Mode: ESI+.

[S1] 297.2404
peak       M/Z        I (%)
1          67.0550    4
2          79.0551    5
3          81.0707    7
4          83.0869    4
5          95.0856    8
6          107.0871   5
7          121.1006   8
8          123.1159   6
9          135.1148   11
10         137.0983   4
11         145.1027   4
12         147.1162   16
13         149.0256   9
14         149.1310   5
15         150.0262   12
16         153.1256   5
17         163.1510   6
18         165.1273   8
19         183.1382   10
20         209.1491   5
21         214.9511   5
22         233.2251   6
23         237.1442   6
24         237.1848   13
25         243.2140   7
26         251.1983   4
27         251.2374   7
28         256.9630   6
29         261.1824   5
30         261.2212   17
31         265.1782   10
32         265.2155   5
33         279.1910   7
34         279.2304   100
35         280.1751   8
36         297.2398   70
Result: Ion formula C18H33O3+; adduct and structure open. Observed at 53 s.
Assigned peaks: 297.2398 C18H33O3+ precursor; 279.2304 C18H31O2+ (H2O lost); 265.2155 C17H29O2+ (CH4O lost); 261.2212 C18H29O+ (2 H2O lost); 251.2374 C17H31O+ (CH2O2 lost); 237.1848 C15H25O2+ (C3H8O lost); 233.2251 C17H29+ (CH2O2 + H2O lost); 183.1382 C11H19O2+; 165.1273 C11H17O+; 147.1162 C11H15+; 123.1159 C9H15+; 121.1006 C9H13+; 95.0856 C7H11+; 81.0707 C6H9+; 79.0551 C6H7+; 67.0550 C5H7+

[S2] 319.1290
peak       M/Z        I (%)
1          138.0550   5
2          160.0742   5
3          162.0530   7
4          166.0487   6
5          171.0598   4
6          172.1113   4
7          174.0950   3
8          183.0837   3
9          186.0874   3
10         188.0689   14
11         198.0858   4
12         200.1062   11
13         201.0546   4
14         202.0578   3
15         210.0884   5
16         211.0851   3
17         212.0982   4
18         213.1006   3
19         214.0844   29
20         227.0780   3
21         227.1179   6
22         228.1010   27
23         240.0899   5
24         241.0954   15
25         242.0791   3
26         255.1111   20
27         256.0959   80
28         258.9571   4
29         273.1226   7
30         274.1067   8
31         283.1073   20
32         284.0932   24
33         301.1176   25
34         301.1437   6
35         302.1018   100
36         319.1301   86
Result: Ion formula C16H19N2O5+; adduct and structure open. Observed at 22 s.
Assigned peaks: 319.1301 C16H19N2O5+ precursor; 302.1018 C16H16NO5+ (NH3 lost); 301.1176 C16H17N2O4+ (H2O lost); 284.0932 C16H14NO4+ (H2O + NH3 lost); 283.1073 C16H15N2O3+ (2 H2O lost); 274.1067 C15H16NO4+ (CH3NO lost); 273.1226 C15H17N2O3+ (CH2O2 lost); 256.0959 C15H14NO3+ (CH5NO2 lost); 255.1111 C15H15N2O2+ (CH2O2 + H2O lost); 241.0954 C14H13N2O2+ (C2H6O3 lost); 228.1010 C14H14NO2+ (C2H5NO3 lost); 227.1179 C14H15N2O+ (C2H4O4 lost); 214.0844 C10H14O5+•; 200.1062 C13H14NO+; 166.0487 C8H8NO3+; 138.0550 C7H8NO2+

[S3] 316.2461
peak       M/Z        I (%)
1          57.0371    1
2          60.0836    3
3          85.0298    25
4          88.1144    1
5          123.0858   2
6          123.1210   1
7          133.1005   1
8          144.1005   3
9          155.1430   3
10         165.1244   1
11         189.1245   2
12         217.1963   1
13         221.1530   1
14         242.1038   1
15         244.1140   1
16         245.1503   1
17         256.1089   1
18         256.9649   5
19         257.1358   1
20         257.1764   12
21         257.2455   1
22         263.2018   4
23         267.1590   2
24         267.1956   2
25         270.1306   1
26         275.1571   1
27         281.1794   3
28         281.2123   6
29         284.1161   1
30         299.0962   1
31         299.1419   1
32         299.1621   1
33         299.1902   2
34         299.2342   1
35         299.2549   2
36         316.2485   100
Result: Fragments are those of a acylcarnitine. Mass fits CAR 10:0, C17H33NO4, as [M+H]+. Observed at 32 s.
Assigned peaks: 316.2485 C17H34NO4+ precursor; 281.2123 C17H29O3+ (H2O + NH3 lost); 267.1956 C16H27O3+ (CH7NO lost); 263.2018 C17H27O2+ (2 H2O + NH3 lost); 257.2455 C16H33O2+ (CHNO2 lost); 221.1530 C14H21O2+ (C3H13NO2 lost); 217.1963 C16H25+ (CH9NO4 lost); 155.1430 C10H19O+

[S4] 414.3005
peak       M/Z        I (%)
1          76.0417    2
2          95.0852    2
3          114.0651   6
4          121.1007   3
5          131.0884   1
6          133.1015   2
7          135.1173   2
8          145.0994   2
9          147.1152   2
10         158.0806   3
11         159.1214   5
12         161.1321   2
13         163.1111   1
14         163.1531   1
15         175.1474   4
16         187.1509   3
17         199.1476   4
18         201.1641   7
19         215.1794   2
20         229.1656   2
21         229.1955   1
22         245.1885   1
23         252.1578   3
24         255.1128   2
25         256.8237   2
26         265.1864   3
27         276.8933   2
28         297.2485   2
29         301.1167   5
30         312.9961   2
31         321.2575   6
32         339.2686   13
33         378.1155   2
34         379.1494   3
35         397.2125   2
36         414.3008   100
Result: Ion formula C26H40NO3+; adduct and structure open. Likely class: Steroids and steroid derivatives. Observed at 22 s.
Possible structures for C26H41NO4 [M+H-H2O]+ (probability): CC(CCC(=O)NCC(=O)O)C1CCC2C3CC=C4CC(O)CCC4(C)C3CCC12C (0.30); none of these (0.70)
Assigned peaks: 414.3008 C26H40NO3+ precursor; 339.2686 C24H35O+ (C2H5NO2 lost); 321.2575 C24H33+ (C2H7NO3 lost); 252.1578 C14H22NO3+; 245.1885 C17H25O+; 229.1955 C17H25+; 215.1794 C16H23+; 201.1641 C15H21+; 199.1476 C15H19+; 175.1474 C13H19+; 163.1111 C11H15O+; 161.1321 C12H17+; 158.0806 C7H12NO3+; 135.1173 C10H15+; 133.1015 C10H13+; 121.1007 C9H13+; 95.0852 C7H11+

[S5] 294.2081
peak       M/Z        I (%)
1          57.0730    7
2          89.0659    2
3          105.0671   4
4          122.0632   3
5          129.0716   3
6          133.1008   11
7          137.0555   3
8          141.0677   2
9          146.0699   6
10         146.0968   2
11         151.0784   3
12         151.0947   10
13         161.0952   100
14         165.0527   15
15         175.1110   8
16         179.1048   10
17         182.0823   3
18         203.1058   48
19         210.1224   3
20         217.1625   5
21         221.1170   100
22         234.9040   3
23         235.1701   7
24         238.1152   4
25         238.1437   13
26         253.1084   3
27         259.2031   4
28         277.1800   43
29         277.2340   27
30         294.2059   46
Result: Ion formula C17H28NO3+; adduct and structure open. Observed at 60 s.
Assigned peaks: 294.2059 C17H28NO3+ precursor; 277.1800 C17H25O3+ (NH3 lost); 238.1437 C13H20NO3+ (C4H8 lost); 235.1701 C15H23O2+ (C2H5NO lost); 221.1170 C13H17O3+ (C4H11N lost); 175.1110 C12H15O+; 161.0952 C11H13O+; 133.1008 C10H13+

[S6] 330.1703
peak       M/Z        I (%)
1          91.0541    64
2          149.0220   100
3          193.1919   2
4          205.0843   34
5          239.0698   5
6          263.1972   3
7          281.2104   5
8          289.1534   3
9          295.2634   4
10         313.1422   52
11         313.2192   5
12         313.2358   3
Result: Benzyl butyl phthalate, CCCCOC(=O)c1ccccc1C(=O)OCc1ccccc1 or a close isomer (C19H20O4, [M+NH4]+). Observed at 65 s.
Possible structures for C19H20O4 [M+NH4]+ (probability): Benzyl butyl phthalate, CCCCOC(=O)c1ccccc1C(=O)OCc1ccccc1 (0.99); none of these (0.01)
Assigned peaks: 313.1422 C19H21O4+ (NH3 lost); 205.0843 C12H13O3+; 149.0220 C8H5O3+; 91.0541 C7H7+

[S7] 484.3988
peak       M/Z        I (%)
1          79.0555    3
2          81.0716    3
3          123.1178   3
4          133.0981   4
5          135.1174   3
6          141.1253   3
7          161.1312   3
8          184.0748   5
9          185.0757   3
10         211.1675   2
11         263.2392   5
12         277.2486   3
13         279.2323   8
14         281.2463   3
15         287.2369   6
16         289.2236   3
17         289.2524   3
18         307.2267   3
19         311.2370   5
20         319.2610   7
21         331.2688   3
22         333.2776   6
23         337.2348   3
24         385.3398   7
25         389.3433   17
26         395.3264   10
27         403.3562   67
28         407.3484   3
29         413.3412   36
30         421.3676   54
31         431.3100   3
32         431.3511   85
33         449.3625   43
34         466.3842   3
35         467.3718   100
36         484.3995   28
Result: Best ion formula, uncertain: C28H54NO5+. Observed at 71 s.
Assigned peaks: 484.3995 C28H54NO5+ precursor; 467.3718 C28H51O5+ (NH3 lost); 449.3625 C28H49O4+ (H2O + NH3 lost); 431.3511 C28H47O3+ (2 H2O + NH3 lost); 421.3676 C27H49O3+ (CH5NO2 lost); 413.3412 C28H45O2+ (H9NO3 lost); 403.3562 C27H47O2+ (CH7NO3 lost); 389.3433 C26H45O2+ (C2H9NO3 lost); 279.2323 C18H31O2+

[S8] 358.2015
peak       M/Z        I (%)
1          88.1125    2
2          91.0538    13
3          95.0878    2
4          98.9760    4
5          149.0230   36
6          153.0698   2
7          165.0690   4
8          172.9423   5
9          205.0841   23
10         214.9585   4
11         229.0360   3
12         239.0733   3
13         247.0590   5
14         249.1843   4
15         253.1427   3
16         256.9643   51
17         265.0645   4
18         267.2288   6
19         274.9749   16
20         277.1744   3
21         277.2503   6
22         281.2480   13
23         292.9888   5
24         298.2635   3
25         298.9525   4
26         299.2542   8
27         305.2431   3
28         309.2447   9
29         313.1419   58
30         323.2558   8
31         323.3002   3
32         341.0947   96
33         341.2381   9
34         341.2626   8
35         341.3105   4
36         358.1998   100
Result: No confident match or formula. Observed at 61 s.

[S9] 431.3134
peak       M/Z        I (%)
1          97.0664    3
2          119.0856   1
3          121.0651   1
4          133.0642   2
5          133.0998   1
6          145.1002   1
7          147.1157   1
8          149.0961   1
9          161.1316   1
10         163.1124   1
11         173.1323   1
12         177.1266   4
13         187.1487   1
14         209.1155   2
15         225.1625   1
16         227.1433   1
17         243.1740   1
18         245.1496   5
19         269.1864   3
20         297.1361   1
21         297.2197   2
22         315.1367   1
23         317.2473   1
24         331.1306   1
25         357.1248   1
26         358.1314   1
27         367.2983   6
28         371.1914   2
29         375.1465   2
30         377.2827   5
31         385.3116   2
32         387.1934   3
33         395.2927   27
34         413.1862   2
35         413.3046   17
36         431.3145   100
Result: [M+H]+ of C27H42O4; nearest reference C(C)(CCCC(C)C(=O)O)C1CCC2C3C(O)CC4=CC(=O)CCC4(C)C3CCC12C, or a close isomer. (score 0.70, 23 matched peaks). Observed at 46 s.
Assigned peaks: 431.3145 C27H43O4+ precursor; 413.3046 C27H41O3+ (H2O lost); 395.2927 C27H39O2+ (2 H2O lost); 377.2827 C27H37O+ (3 H2O lost); 367.2983 C26H39O+ (CH2O2 + H2O lost); 317.2473 C21H33O2+; 297.2197 C21H29O+; 243.1740 C17H23O+; 187.1487 C14H19+; 177.1266 C12H17O+; 173.1323 C13H17+; 163.1124 C11H15O+; 149.0961 C10H13O+; 147.1157 C11H15+; 145.1002 C11H13+; 119.0856 C9H11+

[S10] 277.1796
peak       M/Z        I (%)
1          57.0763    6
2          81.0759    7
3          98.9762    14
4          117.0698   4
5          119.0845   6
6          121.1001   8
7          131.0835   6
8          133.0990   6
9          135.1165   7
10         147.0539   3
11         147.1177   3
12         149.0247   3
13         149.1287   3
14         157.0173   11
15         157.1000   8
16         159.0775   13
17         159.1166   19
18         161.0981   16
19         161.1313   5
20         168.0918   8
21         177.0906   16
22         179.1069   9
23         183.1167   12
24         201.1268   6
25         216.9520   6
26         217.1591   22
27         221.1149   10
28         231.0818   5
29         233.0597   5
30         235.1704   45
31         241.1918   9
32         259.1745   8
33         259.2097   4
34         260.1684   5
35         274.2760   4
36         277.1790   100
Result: Ion formula C17H25O3+; adduct and structure open. Observed at 63 s.
Assigned peaks: 277.1790 C17H25O3+ precursor; 235.1704 C15H23O2+ (C2H2O lost); 217.1591 C15H21O+ (C2H4O2 lost); 201.1268 C14H17O+ (C3H8O2 lost); 183.1167 C14H15+ (C3H10O3 lost); 179.1069 C11H15O2+ (C6H10O lost); 177.0906 C11H13O2+; 161.1313 C12H17+; 159.1166 C12H15+; 157.1000 C12H13+; 147.1177 C11H15+; 135.1165 C10H15+; 121.1001 C9H13+; 119.0845 C9H11+; 117.0698 C9H9+

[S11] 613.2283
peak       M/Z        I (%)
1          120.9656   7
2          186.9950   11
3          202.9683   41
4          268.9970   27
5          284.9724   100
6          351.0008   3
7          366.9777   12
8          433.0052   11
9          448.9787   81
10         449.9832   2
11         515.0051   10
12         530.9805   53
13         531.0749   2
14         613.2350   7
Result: Unassigned. Observed at 23 s.

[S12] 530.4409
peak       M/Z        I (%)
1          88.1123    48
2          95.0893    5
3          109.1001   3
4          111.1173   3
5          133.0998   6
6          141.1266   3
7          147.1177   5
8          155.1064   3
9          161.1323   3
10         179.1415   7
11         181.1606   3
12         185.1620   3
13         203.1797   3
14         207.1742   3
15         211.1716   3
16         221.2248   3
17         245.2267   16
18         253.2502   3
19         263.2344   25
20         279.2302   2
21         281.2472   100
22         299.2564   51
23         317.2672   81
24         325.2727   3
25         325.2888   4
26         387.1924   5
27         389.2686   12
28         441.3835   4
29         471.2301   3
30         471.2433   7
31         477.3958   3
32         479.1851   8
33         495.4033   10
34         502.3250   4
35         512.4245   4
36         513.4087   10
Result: Ion formula C30H60NO6+; adduct and structure open. Observed at 77 s.
Assigned peaks: 495.4033 C30H55O5+ (H2O + NH3 lost); 317.2672 C18H37O4+; 299.2564 C18H35O3+; 281.2472 C18H33O2+; 245.2267 C18H29+; 147.1177 C11H15+

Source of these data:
Organism: Homo sapiens
Preparation in this study: Serum lipid extraction.
Run details: clinical group: benign multiple sclerosis; method: LC-QTOF positive mode; material: serum
Dataset: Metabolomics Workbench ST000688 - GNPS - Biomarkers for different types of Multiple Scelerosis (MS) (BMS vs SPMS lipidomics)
